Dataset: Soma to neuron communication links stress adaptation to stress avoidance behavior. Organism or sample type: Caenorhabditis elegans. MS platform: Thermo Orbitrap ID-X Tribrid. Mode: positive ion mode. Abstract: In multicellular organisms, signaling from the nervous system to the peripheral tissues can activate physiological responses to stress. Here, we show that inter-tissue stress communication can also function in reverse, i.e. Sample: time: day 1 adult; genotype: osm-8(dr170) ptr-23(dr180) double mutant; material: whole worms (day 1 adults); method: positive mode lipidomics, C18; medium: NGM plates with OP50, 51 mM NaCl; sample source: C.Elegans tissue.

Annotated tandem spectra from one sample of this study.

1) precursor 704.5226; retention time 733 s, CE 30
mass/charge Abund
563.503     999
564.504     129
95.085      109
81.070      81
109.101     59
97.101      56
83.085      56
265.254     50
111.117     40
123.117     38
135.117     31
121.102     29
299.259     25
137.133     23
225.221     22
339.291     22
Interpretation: Level 3: PE 33:1 | C38H74NO8P | [M+H]+.
Fragment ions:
- 563.503 C36H67O4+
- 111.117 C8H15+
- 109.101 C8H13+
- 97.101 C7H13+
- 95.085 C7H11+
- 83.085 C6H11+
- 81.070 C6H9+

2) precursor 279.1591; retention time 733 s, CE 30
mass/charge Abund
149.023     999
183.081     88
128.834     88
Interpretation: The ion is C16H23O4+. Class: Benzene and substituted derivatives. (p = 0.95).
Chance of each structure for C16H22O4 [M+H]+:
- 26% Dibutyl phthalate, CCCCOC(=O)c1ccccc1C(=O)OCCCC
- 5% Diisobutyl phthalate, CC(C)COC(=O)c1ccccc1C(=O)OCC(C)C
- 4% Octyl hydrogen phthalate, CCCCCCCCOC(=O)c1ccccc1C(=O)O
- 65% other
Fragment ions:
- 183.081 C13H11O+ (C3H12O3 lost)
- 149.023 C8H5O3+

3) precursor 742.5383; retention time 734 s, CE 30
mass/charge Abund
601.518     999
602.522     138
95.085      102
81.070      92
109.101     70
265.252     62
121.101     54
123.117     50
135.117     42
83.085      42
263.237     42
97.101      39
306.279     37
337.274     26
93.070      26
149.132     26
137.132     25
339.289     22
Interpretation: Fragments are those of a phosphatidylethanolamine. Mass fits PE 36:3, C41H76NO8P, as [M+H]+.
Fragment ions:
- 601.518 C39H69O4+
- 265.252 C18H33O+
- 263.237 C18H31O+
- 135.117 C10H15+
- 123.117 C9H15+
- 121.101 C9H13+
- 109.101 C8H13+
- 95.085 C7H11+
- 83.085 C6H11+
- 81.070 C6H9+

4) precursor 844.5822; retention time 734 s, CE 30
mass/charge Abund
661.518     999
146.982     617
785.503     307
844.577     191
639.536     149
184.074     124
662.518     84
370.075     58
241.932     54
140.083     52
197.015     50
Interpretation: Likely formula C47H84NO8P ([M+Na]+, ion C47H84NNaO8P+). Class: Glycerophospholipids. (p = 0.98).
Fragment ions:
- 844.577 C47H84NNaO8P+ (precursor)
- 661.518 C44H69O4+
- 639.536 C45H69NO+•
- 146.982 C2H5NaO4P+

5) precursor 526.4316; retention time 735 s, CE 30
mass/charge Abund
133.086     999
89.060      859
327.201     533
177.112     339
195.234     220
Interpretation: Likely formula C27H56O8 ([M+NH4]+, ion C27H60NO8+). Class: Organooxygen compounds. (p = 0.98).
Chance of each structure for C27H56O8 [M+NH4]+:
- 19% CCCCCCCCCCCCCOCCOCCOCCOCCOCCOCCOCCO
- 10% CCCCCCCCCCCC(C)OCCOCCOCCOCCOCCOCCOCCO (in silico)
- 71% other
Fragment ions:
- 327.201 C14H31O8+

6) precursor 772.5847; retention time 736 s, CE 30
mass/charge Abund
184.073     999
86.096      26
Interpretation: Likely formula C43H82NO8P ([M+H]+, ion C43H83NO8P+). (p = 0.99).
Fragment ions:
- 184.073 C5H15NO4P+

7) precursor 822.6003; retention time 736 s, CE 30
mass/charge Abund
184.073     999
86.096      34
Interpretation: Ion formula probably C47H85NO8P+.
Fragment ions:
- 184.073 C5H15NO4P+

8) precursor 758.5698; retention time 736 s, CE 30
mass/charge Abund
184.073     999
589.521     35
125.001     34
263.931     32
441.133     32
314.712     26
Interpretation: Lipid: PC 34:2 (C42H80NO8P, [M+H]+).
Fragment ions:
- 184.073 C5H15NO4P+

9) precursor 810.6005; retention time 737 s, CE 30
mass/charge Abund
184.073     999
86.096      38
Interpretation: Level 3: PC 38:4 | C46H84NO8P | [M+H]+. Sum composition; the individual chains are not resolved.
Fragment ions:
- 184.073 C5H15NO4P+

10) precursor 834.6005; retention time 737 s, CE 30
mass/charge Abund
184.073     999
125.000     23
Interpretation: [M+H]+ of PC 40:6, C48H84NO8P. (p = 0.98).
Fragment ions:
- 184.073 C5H15NO4P+

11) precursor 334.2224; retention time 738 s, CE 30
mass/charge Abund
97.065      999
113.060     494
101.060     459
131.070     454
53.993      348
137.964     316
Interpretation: The ion is C16H32NO6+. (p = 0.95).
Fragment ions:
- 131.070 C6H11O3+
- 113.060 C6H9O2+
- 101.060 C5H9O2+
- 97.065 C6H9O+

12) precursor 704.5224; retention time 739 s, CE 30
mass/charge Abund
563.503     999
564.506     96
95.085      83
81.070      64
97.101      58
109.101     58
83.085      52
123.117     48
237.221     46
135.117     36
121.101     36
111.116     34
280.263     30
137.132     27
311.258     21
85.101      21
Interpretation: Level 3: PE 33:1 | C38H74NO8P | [M+H]+.
Fragment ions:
- 563.503 C36H67O4+
- 237.221 C16H29O+
- 123.117 C9H15+
- 109.101 C8H13+
- 97.101 C7H13+
- 95.085 C7H11+
- 83.085 C6H11+
- 81.070 C6H9+

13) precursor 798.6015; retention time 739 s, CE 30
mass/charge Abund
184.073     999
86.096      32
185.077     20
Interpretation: Ion formula probably C45H85NO8P+.
Fragment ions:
- 184.073 C5H15NO4P+

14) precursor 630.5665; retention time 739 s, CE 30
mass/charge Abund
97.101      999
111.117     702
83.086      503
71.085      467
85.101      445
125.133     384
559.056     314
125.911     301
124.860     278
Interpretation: Likely formula C37H72O6 ([M+NH4]+, ion C37H76NO6+). (p = 0.92).
Chance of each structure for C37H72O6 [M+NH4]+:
- 17% CC(CCCCCCCCCCCCCCCCCCCCCCCCCCCCC(=O)O)OC1OC(C)C(O)CC1O
- 83% other
Fragment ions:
- 125.133 C9H17+
- 111.117 C8H15+
- 97.101 C7H13+
- 85.101 C6H13+
- 83.086 C6H11+
- 71.085 C5H11+

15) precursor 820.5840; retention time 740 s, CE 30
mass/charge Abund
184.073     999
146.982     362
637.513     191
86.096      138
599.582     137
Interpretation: The ion is C45H84NNaO8P+. Class: Glycerophospholipids. Another ion of the same compound would help confirm this. (p = 0.96).
Fragment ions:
- 146.982 C2H5NaO4P+
- 86.096 C5H12N+

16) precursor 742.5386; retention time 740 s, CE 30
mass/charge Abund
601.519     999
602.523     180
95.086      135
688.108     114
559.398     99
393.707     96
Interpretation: [M+H]+ of PE 36:3, C41H76NO8P (rule-based lipid annotation).
Fragment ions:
- 601.519 C39H69O4+
- 95.086 C7H11+

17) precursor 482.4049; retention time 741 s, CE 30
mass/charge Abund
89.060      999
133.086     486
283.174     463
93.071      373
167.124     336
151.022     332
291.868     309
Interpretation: Likely formula C25H52O7 ([M+NH4]+, ion C25H56NO7+). Class: Organooxygen compounds. (p = 0.93).
Chance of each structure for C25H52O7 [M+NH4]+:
- 30% CCCCCCCCCCCCCOCCOCCOCCOCCOCCOCCO
- 4% CCCCCCCCCCCC(C)OCCOCCOCCOCCOCCOCCO (in silico)
- 3% CC(C)CCCCCCCCCCOCCOCCOCCOCCOCCOCCO
- 63% other
Fragment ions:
- 283.174 C12H27O7+

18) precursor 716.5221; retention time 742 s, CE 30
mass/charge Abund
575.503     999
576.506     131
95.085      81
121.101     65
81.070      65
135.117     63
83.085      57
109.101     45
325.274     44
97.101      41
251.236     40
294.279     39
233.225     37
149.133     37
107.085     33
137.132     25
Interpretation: Fragments are those of a phosphatidylethanolamine. Mass fits PE 34:2, C39H74NO8P, as [M+H]+.
Fragment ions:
- 575.503 C37H67O4+
- 135.117 C10H15+
- 121.101 C9H13+
- 109.101 C8H13+
- 97.101 C7H13+
- 95.085 C7H11+
- 83.085 C6H11+
- 81.070 C6H9+

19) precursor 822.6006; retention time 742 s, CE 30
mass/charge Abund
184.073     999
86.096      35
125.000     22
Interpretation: The ion is C47H85NO8P+. Class: Glycerophospholipids. (p = 0.99).
Fragment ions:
- 184.073 C5H15NO4P+

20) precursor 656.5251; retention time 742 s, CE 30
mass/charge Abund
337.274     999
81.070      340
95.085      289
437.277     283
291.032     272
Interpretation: Likely formula C41H66O5 ([M+NH4]+, ion C41H70NO5+). Class: Glycerolipids. (p = 0.97).
Fragment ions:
- 337.274 C21H37O3+
- 95.085 C7H11+
- 81.070 C6H9+
